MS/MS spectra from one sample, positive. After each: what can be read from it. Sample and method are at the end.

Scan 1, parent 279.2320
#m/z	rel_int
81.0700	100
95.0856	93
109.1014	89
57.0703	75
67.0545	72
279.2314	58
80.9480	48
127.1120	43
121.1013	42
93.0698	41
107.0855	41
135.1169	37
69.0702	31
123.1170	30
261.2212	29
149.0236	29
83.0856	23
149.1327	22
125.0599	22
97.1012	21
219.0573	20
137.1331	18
The ion is C18H31O2+. Class: Fatty Acyls. Estimated probability 1.00. Retention time: 274 s.

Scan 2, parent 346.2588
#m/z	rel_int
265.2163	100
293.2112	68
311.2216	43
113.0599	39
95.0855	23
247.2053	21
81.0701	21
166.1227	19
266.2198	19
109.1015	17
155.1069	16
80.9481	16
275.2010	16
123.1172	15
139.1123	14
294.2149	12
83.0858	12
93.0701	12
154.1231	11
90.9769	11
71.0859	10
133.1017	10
Likely formula C18H32O5 ([M+NH4]+, ion C18H36NO5+). Estimated probability 0.95. Retention time: 275 s.

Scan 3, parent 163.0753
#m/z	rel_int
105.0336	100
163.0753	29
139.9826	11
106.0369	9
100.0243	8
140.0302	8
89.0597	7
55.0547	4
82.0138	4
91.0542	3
The ion is C10H11O2+. Estimated probability 0.94. Retention time: 276 s.

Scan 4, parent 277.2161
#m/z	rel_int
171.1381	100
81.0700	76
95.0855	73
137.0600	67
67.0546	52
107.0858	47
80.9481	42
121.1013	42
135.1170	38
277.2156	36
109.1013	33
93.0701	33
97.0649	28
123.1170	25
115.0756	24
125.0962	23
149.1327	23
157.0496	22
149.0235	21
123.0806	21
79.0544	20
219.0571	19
The ion is C18H29O2+. Estimated probability 1.00. Retention time: 263 s.

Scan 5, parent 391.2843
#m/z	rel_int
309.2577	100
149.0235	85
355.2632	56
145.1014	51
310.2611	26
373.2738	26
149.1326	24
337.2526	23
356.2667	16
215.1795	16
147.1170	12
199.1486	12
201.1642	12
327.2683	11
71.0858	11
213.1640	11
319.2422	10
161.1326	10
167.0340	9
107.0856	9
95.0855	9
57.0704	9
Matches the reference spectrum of 12-Ketolithocholic acid. Formula C24H38O4, ion [M+H]+, structure O=C1CC2C(CCC3CC(O)CCC32C)C2CCC(C(C)CCC(=O)O)C12C. Belongs to Lipids and lipid-like molecules / Steroids and steroid derivatives. Retention time: 283 s.

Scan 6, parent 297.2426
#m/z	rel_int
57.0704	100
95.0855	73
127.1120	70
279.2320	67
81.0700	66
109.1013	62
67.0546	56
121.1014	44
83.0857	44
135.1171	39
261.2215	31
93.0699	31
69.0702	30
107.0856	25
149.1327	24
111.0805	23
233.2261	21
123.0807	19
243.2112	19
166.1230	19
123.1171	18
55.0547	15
The ion is C18H33O3+. Estimated probability 1.00. Retention time: 273 s.

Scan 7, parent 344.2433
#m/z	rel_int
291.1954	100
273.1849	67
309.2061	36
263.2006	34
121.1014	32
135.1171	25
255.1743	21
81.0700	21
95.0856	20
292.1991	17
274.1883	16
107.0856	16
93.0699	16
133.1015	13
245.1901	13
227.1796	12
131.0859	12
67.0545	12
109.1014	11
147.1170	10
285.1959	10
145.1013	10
Likely formula C18H30O5 ([M+NH4]+, ion C18H34NO5+). Estimated probability 0.99. Retention time: 265 s.

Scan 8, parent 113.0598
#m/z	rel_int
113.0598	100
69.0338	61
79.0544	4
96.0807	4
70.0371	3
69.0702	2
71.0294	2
The ion is C6H9O2+. Estimated probability 1.00. Retention time: 258 s.
Chance of each structure for C6H10O3 [M+H-H2O]+: (Hydroxyethyl)methacrylate, C=C(C)C(=O)OCCO (0.38); none of these (0.62)

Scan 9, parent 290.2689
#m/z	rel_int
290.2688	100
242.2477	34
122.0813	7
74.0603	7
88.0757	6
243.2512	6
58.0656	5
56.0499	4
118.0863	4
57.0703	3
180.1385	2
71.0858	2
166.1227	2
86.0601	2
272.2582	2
The ion is C16H36NO3+. Class: Organonitrogen compounds. Estimated probability 0.99. Retention time: 257 s.

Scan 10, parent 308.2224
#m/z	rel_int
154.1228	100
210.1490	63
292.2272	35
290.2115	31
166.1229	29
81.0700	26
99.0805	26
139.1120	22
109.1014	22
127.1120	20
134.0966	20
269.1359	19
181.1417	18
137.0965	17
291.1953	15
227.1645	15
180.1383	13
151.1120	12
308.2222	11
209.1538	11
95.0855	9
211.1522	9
The ion is C18H30NO3+. Estimated probability 0.98. Retention time: 276 s.

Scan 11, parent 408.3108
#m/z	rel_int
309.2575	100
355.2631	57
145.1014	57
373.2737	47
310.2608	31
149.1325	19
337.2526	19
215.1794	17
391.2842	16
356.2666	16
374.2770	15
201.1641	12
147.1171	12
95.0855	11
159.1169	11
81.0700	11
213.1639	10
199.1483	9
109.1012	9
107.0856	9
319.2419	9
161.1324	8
Formula C24H38O4, ion [M+NH4]+. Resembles 12-Ketolithocholic acid (C1CC2C3CCC4CC(O)CCC4(C)C3CC(=O)C2(C)C1C(C)CCC(=O)O) but not peak for peak; possibly an isomer. Compound class: Lipids and lipid-like molecules > Steroids and steroid derivatives. Retention time: 279 s.

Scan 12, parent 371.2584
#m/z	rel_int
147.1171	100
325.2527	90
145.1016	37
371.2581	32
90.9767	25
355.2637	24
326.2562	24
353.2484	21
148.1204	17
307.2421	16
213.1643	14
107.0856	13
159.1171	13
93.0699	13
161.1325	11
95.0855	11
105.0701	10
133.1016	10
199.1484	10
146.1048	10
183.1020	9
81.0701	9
The ion is C24H35O3+. Estimated probability 1.00. Retention time: 288 s.

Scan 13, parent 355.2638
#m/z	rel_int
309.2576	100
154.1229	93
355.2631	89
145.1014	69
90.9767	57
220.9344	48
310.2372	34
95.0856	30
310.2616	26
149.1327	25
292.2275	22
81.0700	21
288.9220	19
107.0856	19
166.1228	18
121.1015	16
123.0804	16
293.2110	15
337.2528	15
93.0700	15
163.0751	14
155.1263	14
The ion is C24H35O2+. May be an in-source fragment. Estimated probability 1.00. Retention time: 282 s.

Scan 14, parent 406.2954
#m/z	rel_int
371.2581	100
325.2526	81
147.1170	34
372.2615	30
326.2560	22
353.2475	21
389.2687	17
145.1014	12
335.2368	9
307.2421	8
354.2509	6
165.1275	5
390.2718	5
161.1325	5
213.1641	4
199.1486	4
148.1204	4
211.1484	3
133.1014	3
Likely formula C24H36O4 ([M+NH4]+, ion C24H40NO4+). Estimated probability 0.98. Retention time: 287 s.
Chance of each structure for C24H36O4 [M+NH4]+: 3,12-Diketocholanic acid, CC(CCC(=O)O)C1CCC2C3CCC4CC(=O)CCC4(C)C3CC(=O)C12C (0.45); 3,7-Diketocholanic acid, CC(CCC(=O)O)C1CCC2C3C(=O)CC4CC(=O)CCC4(C)C3CCC12C (0.07); none of these (0.48)

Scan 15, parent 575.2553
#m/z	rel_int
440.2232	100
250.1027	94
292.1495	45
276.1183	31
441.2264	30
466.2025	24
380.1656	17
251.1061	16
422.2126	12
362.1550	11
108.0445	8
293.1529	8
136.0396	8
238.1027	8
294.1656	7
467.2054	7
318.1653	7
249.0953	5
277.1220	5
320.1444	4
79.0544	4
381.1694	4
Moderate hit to para-Hydroxyatorvastatin, CC(C)c1c(C(=O)Nc2ccc(O)cc2)c(-c2ccccc2)c(-c2ccc(F)cc2)n1CCC(O)CC(O)CC(=O)O; C33H35FN2O6 as [M+H]+. The formula is firmer than the structure. The spectrum does not separate it from ortho-Hydroxyatorvastatin (CC(C)c1c(C(=O)Nc2ccccc2O)c(-c2ccccc2)c(-c2ccc(F)cc2)n1CCC(O)CC(O)CC(=O)O). Retention time: 283 s.

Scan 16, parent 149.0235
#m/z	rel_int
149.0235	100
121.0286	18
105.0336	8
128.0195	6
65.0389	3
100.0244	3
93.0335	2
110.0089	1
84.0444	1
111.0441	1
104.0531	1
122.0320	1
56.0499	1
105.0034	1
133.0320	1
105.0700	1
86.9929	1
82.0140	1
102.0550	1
The ion is C8H5O3+. Estimated probability 1.00. Retention time: 267 s.

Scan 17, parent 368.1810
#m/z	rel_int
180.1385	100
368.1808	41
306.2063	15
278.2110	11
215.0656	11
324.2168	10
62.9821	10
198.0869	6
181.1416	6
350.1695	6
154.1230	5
Unknown. Retention time: 278 s.

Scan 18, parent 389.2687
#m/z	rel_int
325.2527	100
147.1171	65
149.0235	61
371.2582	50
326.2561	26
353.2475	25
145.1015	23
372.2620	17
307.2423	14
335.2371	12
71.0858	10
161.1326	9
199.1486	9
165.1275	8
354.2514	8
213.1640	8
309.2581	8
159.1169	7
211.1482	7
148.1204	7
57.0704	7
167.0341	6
The ion is C24H37O4+. Class: Steroids and steroid derivatives. Estimated probability 1.00. Retention time: 286 s.

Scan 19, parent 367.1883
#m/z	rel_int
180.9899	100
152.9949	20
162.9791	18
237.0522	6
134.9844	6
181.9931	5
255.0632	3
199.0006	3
Likely formula C16H31O7P ([M+H]+, ion C16H32O7P+). Class: Organic phosphonic acids and derivatives. Estimated probability 0.94. Retention time: 287 s.
Chance of each structure for C16H31O7P [M+H]+: CCCCOC(=O)CC(C(=O)O)P(=O)(OCCCC)OCCCC (in silico) (0.07); CCCCOC(=O)CC(C(=O)OCCCC)P(=O)(OCC)OCC (in silico) (0.05); none of these (0.88)

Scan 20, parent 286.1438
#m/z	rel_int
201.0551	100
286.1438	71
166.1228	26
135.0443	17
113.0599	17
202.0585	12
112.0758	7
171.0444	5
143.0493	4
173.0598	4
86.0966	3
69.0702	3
[M+H]+ of C17H19NO3. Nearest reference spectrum Piperine, O1COc2cc(C=CC=CC(=O)N3CCCCC3)ccc21; the fit is partial, so an isomer is as likely. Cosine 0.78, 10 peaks. Retention time: 277 s.
